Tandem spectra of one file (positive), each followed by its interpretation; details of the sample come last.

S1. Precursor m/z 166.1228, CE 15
71.086: 1 <C5H11+ (loss of C5H5NO)>;
96.045: 9 <C5H6NO+ (loss of C5H10)>;
120.081: 2 <C8H10N+ (loss of C2H6O)>;
148.112: 1 <C10H14N+ (loss of H2O)>;
166.123: 100 <precursor>
Call: The ion is C10H16NO+. (p = 0.99).

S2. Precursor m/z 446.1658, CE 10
180.065: 3;
195.065: 6 <C10H11O4+>;
235.096: 100 <C13H15O4+>;
236.100: 8;
253.107: 29 <C13H17O5+>;
254.110: 2;
270.134: 10 <C13H20NO5+>;
271.081: 8 <C12H15O7+>;
405.061: 3;
425.031: 4;
446.166: 26 <precursor>
Call: Likely formula C19H24O11 ([M+NH4]+, ion C19H28NO11+). (p = 0.93).

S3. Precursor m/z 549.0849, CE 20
101.071: 3;
129.066: 2;
130.050: 9 <C5H8NO3+>;
247.108: 3;
248.092: 6 <C13H14NO4+>;
259.076: 30;
265.118: 15 <C13H17N2O4+>;
277.086: 10;
303.065: 20;
321.076: 74;
339.086: 11;
385.038: 11;
425.139: 5 <C19H25N2O7S+>;
431.043: 8 <C12H19N2O11S2+>;
452.101: 4;
469.128: 100 <C20H25N2O9S+ (loss of SO3)>;
532.059: 5 <C20H22NO12S2+ (loss of NH3)>;
549.085: 100 <precursor>
Call: C20H25N2O12S2+ fits the precursor and fragments; [M+H]+ of C20H24N2O12S2. Structure not assigned.

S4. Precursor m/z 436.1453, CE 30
134.060: 25 <C8H8NO+>;
150.055: 35 <C8H8NO2+>;
178.050: 94 <C9H8NO3+>;
179.034: 48 <C9H7O4+>;
182.045: 39 <C8H8NO4+>;
196.061: 61 <C9H10NO4+>;
220.060: 39 <C11H10NO4+>;
234.021: 37;
236.033: 25;
238.071: 100 <C11H12NO5+>;
256.082: 18 <C11H14NO6+>;
260.128: 40 <C15H18NO3+>;
275.047: 33;
281.071: 41;
294.060: 27;
295.063: 16;
298.092: 18 <C13H16NO7+>;
303.065: 67;
304.067: 48 <C11H14NO9+>;
316.103: 27 <C13H18NO8+>;
323.097: 32 <C12H19O10+>;
376.126: 14
Call: Likely formula C17H25NO12 ([M+H]+, ion C17H26NO12+). (p = 0.96).

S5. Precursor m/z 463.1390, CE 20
259.076: 61 <C18H11O2+>;
260.079: 2;
277.049: 1;
277.086: 22 <C18H13O3+>;
303.065: 9 <C19H11O4+>;
321.076: 35 <C19H13O5+>;
339.087: 5 <C19H15O6+>;
401.139: 2;
419.149: 23 <C25H23O6+ (loss of CO2)>;
445.129: 2;
463.139: 100 <precursor>
Call: The ion is best explained as C26H23O8+.

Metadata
Source given for the study: Homo sapiens
Title: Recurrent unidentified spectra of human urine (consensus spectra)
